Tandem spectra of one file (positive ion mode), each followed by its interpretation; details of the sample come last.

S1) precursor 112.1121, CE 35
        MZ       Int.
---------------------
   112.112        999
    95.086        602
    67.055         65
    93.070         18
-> Composition C7H14N+; not identified further. RT = 8.3 min

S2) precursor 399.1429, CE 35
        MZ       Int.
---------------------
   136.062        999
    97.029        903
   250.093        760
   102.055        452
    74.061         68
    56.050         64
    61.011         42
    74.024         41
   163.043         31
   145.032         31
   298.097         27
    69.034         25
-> [M+H]+ of S-adenosyl-L-methionine (C15H22N6O5S); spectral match. C[S+](CCC(N)C(=O)[O-])CC1OC(n2cnc3c(N)ncnc32)C(O)C1O No standard was run, so an isomer is possible. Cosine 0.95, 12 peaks. RT = 8.9 min

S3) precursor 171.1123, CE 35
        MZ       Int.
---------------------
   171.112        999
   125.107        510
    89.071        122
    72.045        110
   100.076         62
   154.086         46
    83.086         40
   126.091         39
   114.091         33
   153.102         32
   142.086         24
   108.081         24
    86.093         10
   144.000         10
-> Assigned ions: 125.107 C7H13N2+, 89.071 C3H9N2O+, 72.045 C3H6NO+. Composition C8H15N2O2+; not identified further. RT = 8.3 min

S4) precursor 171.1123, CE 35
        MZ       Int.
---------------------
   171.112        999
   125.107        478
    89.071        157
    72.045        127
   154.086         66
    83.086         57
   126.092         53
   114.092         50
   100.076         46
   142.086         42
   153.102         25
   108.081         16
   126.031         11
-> Fragment formulas: 154.086 C8H12NO2+, 125.107 C7H13N2+, 89.071 C3H9N2O+, 72.045 C3H6NO+. Composition C8H15N2O2+; not identified further. RT = 8.6 min

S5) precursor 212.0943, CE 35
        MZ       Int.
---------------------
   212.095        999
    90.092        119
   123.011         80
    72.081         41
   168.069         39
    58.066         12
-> Peaks explained: 168.069 C5H14NO3S+, 123.011 C3H7O3S+, 90.092 C4H12NO+, 72.081 C4H10N+. Composition C7H18NO4S+; not identified further. RT = 8.2 min

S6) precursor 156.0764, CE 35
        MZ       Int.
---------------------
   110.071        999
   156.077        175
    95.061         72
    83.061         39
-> C6H9N3O2, seen as [M+H]+; assigned to histidine, NC(Cc1c[nH]cn1)C(=O)O. RT = 7.9 min.
Ranked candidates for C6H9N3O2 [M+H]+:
  0.91 histidine, NC(Cc1c[nH]cn1)C(=O)O
  0.09 other

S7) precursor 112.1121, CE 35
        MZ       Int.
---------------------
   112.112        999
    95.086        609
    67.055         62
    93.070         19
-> Fragment formulas: 95.086 C7H11+, 67.055 C5H7+. Composition C7H14N+; not identified further. RT = 8.6 min

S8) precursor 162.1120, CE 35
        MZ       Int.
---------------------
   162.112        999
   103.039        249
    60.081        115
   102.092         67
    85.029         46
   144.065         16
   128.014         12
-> Composition C7H16NO3+; not identified further. RT = 7.9 min

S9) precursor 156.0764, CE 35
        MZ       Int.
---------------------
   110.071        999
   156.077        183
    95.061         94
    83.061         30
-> Assigned ions: 110.071 C5H8N3+, 95.061 C5H7N2+. C6H9N3O2, seen as [M+H]+; assigned to histidine, NC(Cc1c[nH]cn1)C(=O)O. RT = 9.1 min.
Ranked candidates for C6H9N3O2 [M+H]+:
  0.91 histidine, NC(Cc1c[nH]cn1)C(=O)O
  0.09 other

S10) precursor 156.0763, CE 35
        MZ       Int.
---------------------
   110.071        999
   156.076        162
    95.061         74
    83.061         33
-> Neutral losses: CH2O2 (formic acid (or H2O + CO)) to 110.071. Marker ions: 110.071 histidine immonium. histidine, C6H9N3O2, [M+H]+, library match (level 2). SMILES NC(Cc1cnc[nH]1)C(=O)O. RT = 8.3 min

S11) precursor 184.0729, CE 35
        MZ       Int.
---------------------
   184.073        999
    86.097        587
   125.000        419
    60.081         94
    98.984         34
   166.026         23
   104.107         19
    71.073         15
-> Peaks explained: 125.000 C2H6O4P+, 98.984 H4O4P+, 86.097 C5H12N+, 60.081 C3H10N+. Composition C5H15NO4P+; not identified further. RT = 8.8 min

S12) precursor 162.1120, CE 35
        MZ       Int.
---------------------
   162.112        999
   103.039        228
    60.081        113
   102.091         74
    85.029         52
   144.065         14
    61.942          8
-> Main product ions: 103.039 C4H7O3+, 60.081 C3H10N+. Composition C7H16NO3+; not identified further. RT = 8.8 min

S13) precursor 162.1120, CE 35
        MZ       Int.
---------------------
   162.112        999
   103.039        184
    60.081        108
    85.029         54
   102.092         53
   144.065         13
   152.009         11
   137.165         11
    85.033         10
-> Assigned ions: 103.039 C4H7O3+, 85.029 C4H5O2+, 60.081 C3H10N+. Composition C7H16NO3+; not identified further. RT = 9.2 min

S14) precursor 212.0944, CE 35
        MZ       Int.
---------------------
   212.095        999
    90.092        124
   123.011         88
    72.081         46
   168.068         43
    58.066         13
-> Assigned ions: 168.068 C5H14NO3S+, 123.011 C3H7O3S+, 90.092 C4H12NO+, 72.081 C4H10N+. Composition C7H18NO4S+; not identified further. RT = 8.9 min

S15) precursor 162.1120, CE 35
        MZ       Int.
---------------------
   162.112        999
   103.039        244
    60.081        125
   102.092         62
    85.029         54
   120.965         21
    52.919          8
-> Peaks explained: 103.039 C4H7O3+, 102.092 C5H12NO+, 60.081 C3H10N+. Composition C7H16NO3+; not identified further. RT = 8.4 min

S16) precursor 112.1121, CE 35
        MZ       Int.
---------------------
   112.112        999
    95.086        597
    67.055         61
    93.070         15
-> Assigned ions: 95.086 C7H11+, 67.055 C5H7+. Composition C7H14N+; not identified further. RT = 9.0 min

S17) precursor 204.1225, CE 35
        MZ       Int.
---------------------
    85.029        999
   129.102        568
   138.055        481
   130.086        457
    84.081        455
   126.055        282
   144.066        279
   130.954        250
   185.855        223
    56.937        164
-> Fragments: 144.066 C6H10NO3+, 138.055 C7H8NO2+, 130.086 C6H12NO2+, 126.055 C6H8NO2+, 85.029 C4H5O2+, 84.081 C5H10N+. Composition C9H18NO4+; not identified further. RT = 8.5 min

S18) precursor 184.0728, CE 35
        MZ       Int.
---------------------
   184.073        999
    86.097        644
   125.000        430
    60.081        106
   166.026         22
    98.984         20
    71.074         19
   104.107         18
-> Main product ions: 125.000 C2H6O4P+, 86.097 C5H12N+, 60.081 C3H10N+. Composition C5H15NO4P+; not identified further. RT = 8.4 min

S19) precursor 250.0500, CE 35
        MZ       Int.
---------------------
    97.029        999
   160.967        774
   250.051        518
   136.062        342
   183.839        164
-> Composition C7H17KNO4S+; not identified further. This ion alone may not settle the call. RT = 8.9 min

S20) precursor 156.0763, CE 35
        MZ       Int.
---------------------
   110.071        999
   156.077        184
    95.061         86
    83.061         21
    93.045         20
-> The precursor loses CH2O2 (formic acid (or H2O + CO)) to 110.071. Characteristic ions: 110.071 histidine immonium. Neutral formula C6H9N3O2 ([M+H]+); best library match histidine, SMILES NC(Cc1cnc[nH]1)C(=O)O. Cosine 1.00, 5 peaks. RT = 8.7 min

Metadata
Organism: Mus musculus
Mass spectrometer: Thermo Q Exactive Orbitrap
Study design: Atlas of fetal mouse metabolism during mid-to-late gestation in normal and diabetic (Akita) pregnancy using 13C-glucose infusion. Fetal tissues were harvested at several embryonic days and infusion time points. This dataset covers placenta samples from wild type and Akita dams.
Sample: genotype: Akita (diabetic dam); method: HILIC, polarity switching, 13C-glucose tracing; material: placenta; chromatography: HILIC; SeQuant ZIC-HILIC (150 x 2.1mm,5um)
Title: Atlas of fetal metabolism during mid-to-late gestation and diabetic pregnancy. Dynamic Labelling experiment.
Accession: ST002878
